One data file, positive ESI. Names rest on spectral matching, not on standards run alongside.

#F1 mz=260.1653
VERY STRONG (> 50 %): m/z 260.1653 [precursor]
MEDIUM (5–20 %): m/z 125.0714 120.0811 [C8H10N+] 84.0816 [C5H10N+]
WEAK (≤ 5 %): m/z 242.1536 232.1170 180.1943 153.0663 121.0848 119.0150 108.0530 107.0497 [C7H7O+] 97.0767 86.0970 [C5H12N+] 74.0607 [C3H8NO+] 70.0660 [C4H8N+]
Assignment: The ion is C16H22NO2+. Confidence 0.95. RT = 3.1 min

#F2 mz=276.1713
VERY STRONG (> 50 %): m/z 276.1713 [precursor] 259.1447 [C15H19N2O2+] 231.1133 [C13H15N2O2+] 120.0814 [C8H10N+]
STRONG (20–50 %): m/z 259.1084
MEDIUM (5–20 %): m/z 231.1497 [C14H19N2O+] 186.0921 [C12H12NO+] 175.0874 [C10H11N2O+] 158.0606 [C10H8NO+] 130.0657 [C9H8N+] 129.1026 [C6H13N2O+] 91.0551 [C7H7+] 84.0815 [C5H10N+] 84.0451 [C4H6NO+]
WEAK (≤ 5 %): m/z 203.0821 [C11H11N2O2+] 186.1281 169.9366 157.0764 156.0817 136.0764 112.0765
Assignment: Tentative composition C15H22N3O2+. Confidence 0.58. RT = 3.1 min.
Candidates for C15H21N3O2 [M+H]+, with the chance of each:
  0.38 3-(4-aminobutyl)-6-benzylpiperazine-2,5-dione, NCCCCC1NC(=O)C(Cc2ccccc2)NC1=O
  0.62 something else

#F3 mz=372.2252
VERY STRONG (> 50 %): m/z 355.1983 [C16H27N4O5+] 354.2146 [C16H28N5O4+] 208.1087 [C10H14N3O2+] 70.0660 [C4H8N+]
STRONG (20–50 %): m/z 181.0976 [C9H13N2O2+] 180.1137 [C9H14N3O+] 147.1131 [C6H15N2O2+] 84.0815 [C5H10N+] 83.0612 [C4H7N2+]
MEDIUM (5–20 %): m/z 372.2251 [precursor] 356.0703 286.0119 244.1664 [C11H22N3O3+] 226.1193 [C10H16N3O3+] 209.0928 [C10H13N2O3+] 130.0869 [C6H12NO2+] 129.1026 [C6H13N2O+] 91.0582
WEAK (≤ 5 %): m/z 133.0491 129.0662 [C5H9N2O2+] 111.8931 73.0476
Assignment: C16H30N5O5+; most likely C16H29N5O5 as [M+H]+. No structure assigned. Confidence 1.00. RT = 1.2 min.
Candidates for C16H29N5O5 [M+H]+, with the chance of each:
  0.24 Gln-Pro-Lys, NCCCCC(NC(=O)C1CCCN1C(=O)C(N)CCC(N)=O)C(=O)O
  0.76 something else

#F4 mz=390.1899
VERY STRONG (> 50 %): m/z 235.1196 [C11H15N4O2+] 156.0773 [C6H10N3O2+] 110.0718 [C5H8N3+] 70.0661 [C4H8N+]
STRONG (20–50 %): m/z 354.1687 [C17H20N7O2+] 253.1302 [C11H17N4O3+]
MEDIUM (5–20 %): m/z 372.1786 [C17H22N7O3+] 277.1410 [C12H17N6O2+] 249.1462 [C11H17N6O+] 217.1086 [C11H13N4O+] 207.1249 [C10H15N4O+] 166.0618 [C7H8N3O2+] 84.0815 [C5H10N+]
WEAK (≤ 5 %): m/z 333.1111 295.1487 119.0005 104.0501 102.1355 90.8979
Assignment: C17H24N7O4+; most likely C17H23N7O4 as [M+H]+. No structure assigned. Likely class: Carboxylic acids and derivatives. Confidence 0.98. RT = 1.0 min.
Candidates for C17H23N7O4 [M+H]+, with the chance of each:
  0.13 NC(Cc1cnc[nH]1)C(=O)N1CCCC1C(=O)NC(Cc1cnc[nH]1)C(=O)O
  0.10 O=C(O)C(Cc1cnc[nH]1)NC(=O)C(Cc1cnc[nH]1)NC(=O)C1CCCN1
  0.77 something else

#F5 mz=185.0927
VERY STRONG (> 50 %): m/z 185.0928 [precursor] 70.0660 [C4H8N+]
STRONG (20–50 %): m/z 157.0977 [C7H13N2O2+] 143.0026 98.9761 60.0453 [C2H6NO+]
MEDIUM (5–20 %): m/z 167.0819 [C8H11N2O2+] 158.9772 139.0871 [C7H11N2O+] 116.9866 102.9690 87.0449 [C4H7O2+]
WEAK (≤ 5 %): m/z 167.0029 166.9852 142.9822 134.9967 128.9871 125.0716 120.9798 106.9656 72.0817 69.0708 [C5H9+]
Assignment: C8H13N2O3+; most likely C8H12N2O3 as [M+H]+. No structure assigned. Likely class: Carboxylic acids and derivatives. Confidence 0.94. RT = 1.5 min.
Candidates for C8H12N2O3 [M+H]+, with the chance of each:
  0.34 O=C1NC(CO)C(=O)N2CCCC12
  0.66 something else

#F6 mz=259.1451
VERY STRONG (> 50 %): m/z 120.0813 [C8H10N+]
STRONG (20–50 %): m/z 259.1448 [precursor] 231.1136 [C13H15N2O2+] 153.0663 [C7H9N2O2+] 125.0715 [C6H9N2O+] 107.0498 [C7H7O+] 84.0452 [C4H6NO+]
MEDIUM (5–20 %): m/z 186.0917 [C12H12NO+] 152.0583 [C7H8N2O2+•] 91.0549 [C7H7+] 84.0815 [C5H10N+] 70.0660 [C4H8N+]
WEAK (≤ 5 %): m/z 248.0979 231.8214 231.1504 [C14H19N2O+] 175.0870 175.0047 150.9441 146.0606 128.9212 116.9865 74.0756
Assignment: The ion is C15H19N2O2+. Confidence 0.94. RT = 3.3 min

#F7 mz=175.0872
VERY STRONG (> 50 %): m/z 157.0765 [C10H9N2+] 118.0657 [C8H8N+]
STRONG (20–50 %): m/z 158.0605 [C10H8NO+] 150.9694 132.9587 130.0657 [C9H8N+] 119.0195
MEDIUM (5–20 %): m/z 175.0872 [precursor] 161.0295 137.0299 132.0447 [C8H6NO+] 101.0090
WEAK (≤ 5 %): m/z 161.0106 157.0350 156.0683 147.0638 146.9745 133.0352 132.9789 124.9394 106.9662 98.9758
Assignment: The ion is C10H11N2O+. Possibly formed in the source. Confidence 0.93. RT = 3.2 min

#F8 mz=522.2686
VERY STRONG (> 50 %): m/z 522.2687 [precursor]
STRONG (20–50 %): m/z 275.1508 112.0877 [C5H10N3+] 70.0660 [C4H8N+]
MEDIUM (5–20 %): m/z 497.9758 320.1725 292.1776 [C14H22N5O2+] 257.2288 256.7493 203.1033 [C8H15N2O4+] 157.1092 [C6H13N4O+] 153.1277 [C10H17O+]
WEAK (≤ 5 %): m/z 171.1390 [C10H19O2+] 83.0645 72.9296 66.0459 57.0459 [C2H5N2+]
Assignment: C23H36N7O7+; most likely C23H35N7O7 as [M+H]+. No structure assigned. Likely class: Polypeptides. Confidence 0.94. RT = 2.3 min.
Candidates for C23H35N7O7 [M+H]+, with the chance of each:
  0.17 N=C(N)NCCCC(N)C(=O)NC(Cc1ccc(O)cc1)C(=O)N1CCCC1C(=O)NC(CO)C(=O)O (in silico)
  0.83 something else

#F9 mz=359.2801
VERY STRONG (> 50 %): m/z 153.1278 [C10H17O+]
STRONG (20–50 %): m/z 171.1385 [C10H19O2+] 135.1174 [C10H15+]
MEDIUM (5–20 %): m/z 317.0819 70.0660 69.0708 [C5H9+]
WEAK (≤ 5 %): m/z 335.0921 115.0875 107.0860 97.0656 [C6H9O+] 83.0866 81.0707 81.0148 71.0501
Assignment: C20H39O5+; most likely C20H38O5 as [M+H]+. No structure assigned. Likely class: Fatty Acyls. Confidence 0.98. RT = 2.0 min

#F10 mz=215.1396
VERY STRONG (> 50 %): m/z 169.1342 [C9H17N2O+] 141.1027 [C7H13N2O+]
STRONG (20–50 %): m/z 215.1397 [precursor] 197.1292 [C10H17N2O2+] 172.9931 86.0972 [C5H12N+]
MEDIUM (5–20 %): m/z 187.1448 [C9H19N2O2+] 154.9822 141.1391 [C8H17N2+] 141.0663 [C6H9N2O2+] 130.9823 114.0919 [C6H12NO+] 113.0715 [C5H9N2O+] 101.0715 [C4H9N2O+] 74.0609 [C3H8NO+] 58.0661 [C3H8N+] 56.0505 [C3H6N+]
WEAK (≤ 5 %): m/z 153.1026 152.1075 126.1283 [C8H16N+] 113.1079 70.0661
Assignment: C10H19N2O3+; most likely C10H18N2O3 as [M+H]+. No structure assigned. Confidence 0.99. RT = 3.5 min.
Candidates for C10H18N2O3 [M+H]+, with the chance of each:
  0.13 CC(C)CC1NC(=O)C(C(C)O)NC1=O
  0.07 3-butan-2-yl-6-(1-hydroxyethyl)piperazine-2,5-dione, CCC(C)C1NC(=O)C(C(C)O)NC1=O (in silico)
  0.03 CC(C)CC1NC(C(C)C(=O)O)NC1=O
  0.77 something else

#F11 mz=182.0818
VERY STRONG (> 50 %): m/z 136.0761 [C8H10NO+]
STRONG (20–50 %): m/z 165.0550 [C9H9O3+] 123.0446 [C7H7O2+] 119.0497 [C8H7O+]
MEDIUM (5–20 %): m/z 182.0819 [precursor] 147.0445 [C9H7O2+] 98.9760 91.0549 [C7H7+]
WEAK (≤ 5 %): m/z 167.9831 164.0712 163.9771 153.9677 136.0002 134.9970 133.9668 117.9898 116.9865 105.9718 99.9794 95.0498 [C6H7O+] 91.9563
Assignment: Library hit: Tyrosine; C9H11NO3; [M+H]+; NC(Cc1ccc(O)cc1)C(=O)O. (Organic acids and derivatives / Carboxylic acids and derivatives). RT = 1.2 min

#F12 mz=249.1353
VERY STRONG (> 50 %): m/z 249.1353 [precursor]
STRONG (20–50 %): m/z 110.0719 [C5H8N3+]
MEDIUM (5–20 %): m/z 232.1089 [C12H14N3O2+] 221.1403 176.1189 [C10H14N3+] 166.0617 [C7H8N3O2+] 84.0816 [C5H10N+]
WEAK (≤ 5 %): m/z 231.1248 210.8477 207.0888 204.1135 [C11H14N3O+] 190.9217 165.0777 161.0968 146.9745 138.8269 138.0665 133.9980 108.0106 83.0612 82.0532 81.0455
Assignment: The ion is C12H17N4O2+. Confidence 1.00. RT = 0.6 min

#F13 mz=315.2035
VERY STRONG (> 50 %): m/z 315.2033 [precursor] 244.1663 [C11H22N3O3+ from *N1CCCC1C(=O)NC(CCCCN)C(=O)O] 147.1133 [C6H15N2O2+ from *NC(CCCCN)C(=O)O] 141.1027 [C7H13N2O+ from *C1CCCN1C(=O)C(C)N] 70.0660 [C4H8N+ pyrrolinium (proline/pyrrolidine immonium)]
STRONG (20–50 %): m/z 226.1554 [C11H20N3O2+] 169.0979 [C8H13N2O2+ from *C(=O)C1CCCN1C(=O)C(C)N] 130.0869 [C6H12NO2+ from *C(CCCCN)C(=O)O] 129.1028 [C6H13N2O+] 84.0816 [C5H10N+]
MEDIUM (5–20 %): m/z 110.0716 101.1080 [C5H13N2+]
WEAK (≤ 5 %): m/z 307.2450 298.1564 297.1930 [C14H25N4O3+] 269.1277 264.7141 243.9746 221.2764 221.0475 187.1082 [C8H15N2O3+] 86.0972
Assignment: Putatively alanylprolyllysine (C14H26N4O4, [M+H]+): NC(C)C(=O)N1CCCC1C(=O)NC(CCCCN)C(=O)O. (Organic Polymers / Polypeptides). RT = 1.1 min

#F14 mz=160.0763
VERY STRONG (> 50 %): m/z 160.0761 [precursor] 118.0657 [C8H8N+]
STRONG (20–50 %): m/z 132.0812 [C9H10N+]
WEAK (≤ 5 %): m/z 145.9976 142.0655 131.0734 130.9823 130.0655 [C9H8N+] 117.0579 99.9792
Assignment: C10H10NO+; most likely C10H9NO as [M+H]+. No structure assigned. Likely class: Indoles and derivatives. Confidence 0.94. RT = 1.1 min.
Candidates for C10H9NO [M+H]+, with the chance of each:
  0.14 Indole-3-acetaldehyde, O=CCc1c[nH]c2ccccc12
  0.86 something else

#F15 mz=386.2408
VERY STRONG (> 50 %): m/z 187.1083 [C8H15N2O3+]
STRONG (20–50 %): m/z 129.1027 [C6H13N2O+] 70.0660 [C4H8N+]
MEDIUM (5–20 %): m/z 386.2416 [precursor]
WEAK (≤ 5 %): m/z 216.1437 200.1400 [C9H18N3O2+] 195.9522 150.0941 84.0815 [C5H10N+]
Assignment: C17H32N5O5+; most likely C17H31N5O5 as [M+H]+. No structure assigned. Likely class: Polypeptides. Confidence 0.99. RT = 2.8 min.
Candidates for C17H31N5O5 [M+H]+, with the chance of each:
  0.14 CC(NC(=O)C1CCCN1C(=O)C(C)NC(=O)C(N)CCCCN)C(=O)O (in silico)
  0.03 CC(N)C(=O)NC(CCCCN)C(=O)N1CCCC1C(=O)NC(C)C(=O)O (in silico)
  0.83 something else

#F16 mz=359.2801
VERY STRONG (> 50 %): m/z 153.1278 [C10H17O+] 135.1172 [C10H15+]
STRONG (20–50 %): m/z 335.0922 317.0815 171.1385 [C10H19O2+] 69.0708 [C5H9+]
MEDIUM (5–20 %): m/z 286.0837 111.1177 [C8H15+] 97.0656 [C6H9O+] 83.0862 [C6H11+] 81.0709 [C6H9+] 70.0660
WEAK (≤ 5 %): m/z 95.0863 [C7H11+]
Assignment: C20H39O5+; most likely C20H38O5 as [M+H]+. No structure assigned. Likely class: Fatty Acyls. Confidence 0.97. RT = 2.6 min

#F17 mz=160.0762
VERY STRONG (> 50 %): m/z 160.0762 [precursor] 118.0658 [C8H8N+]
STRONG (20–50 %): m/z 132.0813 [C9H10N+]
WEAK (≤ 5 %): m/z 131.0734 130.0657 [C9H8N+] 117.0578 116.9866 115.0544 99.9794 98.9760
Assignment: C10H10NO+; most likely C10H9NO as [M+H]+. No structure assigned. Likely class: Indoles and derivatives. Confidence 0.93. RT = 1.8 min.
Candidates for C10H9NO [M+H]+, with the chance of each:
  0.14 Indole-3-acetaldehyde, O=CCc1c[nH]c2ccccc12
  0.86 something else

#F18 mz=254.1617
VERY STRONG (> 50 %): m/z 254.1618 [precursor] 195.1134 [C10H15N2O2+]
MEDIUM (5–20 %): m/z 194.1294 [C10H16N3O+]
WEAK (≤ 5 %): m/z 237.1352 [C11H17N4O2+] 167.1184 [C9H15N2O+] 125.0715 98.0608 70.0660
Assignment: The ion is C11H20N5O2+. Likely class: Carboxylic acids and derivatives. Confidence 1.00. RT = 2.1 min

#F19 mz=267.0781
VERY STRONG (> 50 %): m/z 267.0780 [precursor]
STRONG (20–50 %): m/z 224.9799 203.0799 [C9H12N2NaO2+]
WEAK (≤ 5 %): m/z 189.0075 154.1546 153.8917 146.8160 140.9873 95.0371 93.0332 [C6H5O+] 57.9944
Assignment: C10H16N2NaO3S+; most likely C10H16N2O3S as [M+Na]+. No structure assigned. Likely class: Carboxylic acids and derivatives. Another ion of the same compound would help confirm this. Confidence 0.93. RT = 3.0 min

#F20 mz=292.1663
VERY STRONG (> 50 %): m/z 292.1664 [precursor] 275.1399 [C15H19N2O3+]
STRONG (20–50 %): m/z 84.0815 [C5H10N+]
MEDIUM (5–20 %): m/z 247.1450 [C14H19N2O2+] 146.0606 [C9H8NO+] 136.0761 [C8H10NO+] 107.0499 [C7H7O+] 85.0403 [C3H5N2O+]
WEAK (≤ 5 %): m/z 252.9862 238.8508 223.0165 219.0770 206.0679 202.1236 169.0980 163.0868 129.1026 [C6H13N2O+] 112.0764 98.0236 72.0170 70.0660
Assignment: The ion is C15H22N3O3+. Likely class: Carboxylic acids and derivatives. Confidence 0.99. RT = 1.3 min

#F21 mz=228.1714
VERY STRONG (> 50 %): m/z 228.1714 [precursor] 211.1448 [C11H19N2O2+] 211.1084
STRONG (20–50 %): m/z 141.1027 [C7H13N2O+]
MEDIUM (5–20 %): m/z 183.1498 [C10H19N2O+] 169.0980 [C8H13N2O2+] 127.0872 [C6H11N2O+] 86.0972 [C5H12N+] 85.0404 [C3H5N2O+] 84.0815 [C5H10N+] 72.0817 [C4H10N+] 70.0660 [C4H8N+]
WEAK (≤ 5 %): m/z 171.9967 155.0822 153.9856 138.1283 129.1026 115.0871 113.1081 [C6H13N2+] 113.0353 112.0763 99.0923
Assignment: The ion is C11H22N3O2+. Confidence 0.94. RT = 1.6 min

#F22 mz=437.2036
VERY STRONG (> 50 %): m/z 203.1032 [C8H15N2O4+] 70.0660 [C4H8N+]
STRONG (20–50 %): m/z 136.0762 [C8H10NO+]
MEDIUM (5–20 %): m/z 207.1133 [C11H15N2O2+] 156.0773 [C6H10N3O2+] 110.0718 [C5H8N3+]
WEAK (≤ 5 %): m/z 282.0180 252.3068 185.0931 178.8473 133.1603 129.1026 121.9272 86.0972
Assignment: C20H29N4O7+; most likely C20H28N4O7 as [M+H]+. No structure assigned. Likely class: Polypeptides. Confidence 0.99. RT = 3.4 min.
Candidates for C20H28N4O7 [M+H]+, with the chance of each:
  0.10 CC(NC(=O)C(N)Cc1ccc(O)cc1)C(=O)N1CCCC1C(=O)NC(CO)C(=O)O (in silico)
  0.06 CC(N)C(=O)NC(Cc1ccc(O)cc1)C(=O)N1CCCC1C(=O)NC(CO)C(=O)O (in silico)
  0.84 something else

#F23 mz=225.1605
VERY STRONG (> 50 %): m/z 207.0559 197.1292 [C10H17N2O2+] 86.0972 [C5H12N+]
STRONG (20–50 %): m/z 84.0452 [C4H6NO+]
MEDIUM (5–20 %): m/z 225.1604 [precursor] 192.9805 179.0610 150.9692 141.0661 [C6H9N2O2+] 132.9587 129.0663 [C5H9N2O2+]
WEAK (≤ 5 %): m/z 211.0086 207.1137 197.1657 183.0255 141.1025 116.9865 113.0715 98.9759 86.0607 84.0815 70.0659
Assignment: The ion is C12H21N2O2+. Confidence 0.96. RT = 3.0 min

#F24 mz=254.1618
VERY STRONG (> 50 %): m/z 254.1618 [precursor] 195.1135 [C10H15N2O2+]
MEDIUM (5–20 %): m/z 237.1350 [C11H17N4O2+] 194.1295 [C10H16N3O+] 167.1186 [C9H15N2O+]
WEAK (≤ 5 %): m/z 125.0713 70.0661
Assignment: The ion is C11H20N5O2+. Likely class: Carboxylic acids and derivatives. Confidence 1.00. RT = 3.5 min

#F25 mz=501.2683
VERY STRONG (> 50 %): m/z 203.1033 [C8H15N2O4+] 70.0660 [C4H8N+]
STRONG (20–50 %): m/z 317.1460 [C12H21N4O6+] 299.1719 185.1293 [C9H17N2O2+] 157.1340 [C8H17N2O+] 86.0971 [C5H12N+]
MEDIUM (5–20 %): m/z 501.2705 [precursor] 299.1360 [C12H19N4O5+] 283.0931 [C12H15N2O6+] 241.0819 87.0561 [C3H7N2O+]
WEAK (≤ 5 %): m/z 473.8740 447.7811 276.8177 209.7829 165.0825
Assignment: C21H37N6O8+; most likely C21H36N6O8 as [M+H]+. No structure assigned. Likely class: Polypeptides. Confidence 0.97. RT = 3.6 min.
Candidates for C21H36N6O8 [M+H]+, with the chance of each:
  0.16 CC(C)CC(NC(=O)C(C)N)C(=O)NC(CC(N)=O)C(=O)N1CCCC1C(=O)NC(CO)C(=O)O (in silico)
  0.03 CC(C)CC(NC(=O)C(C)N)C(=O)NC(CC(N)=O)C(=O)NC(CO)C(=O)N1CCCC1C(=O)O
  0.81 something else

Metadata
Organism or sample type: Pseudomonas frederiksbergensis
Mass spectrometer: Q Exactive
Preparation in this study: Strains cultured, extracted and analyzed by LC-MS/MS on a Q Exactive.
Sample metadata: strain: OS210
Dataset: Tiny Earth JGI strains Batch 1
Tags: Tiny Earth, JGI, Antibiotic Discovery
Repository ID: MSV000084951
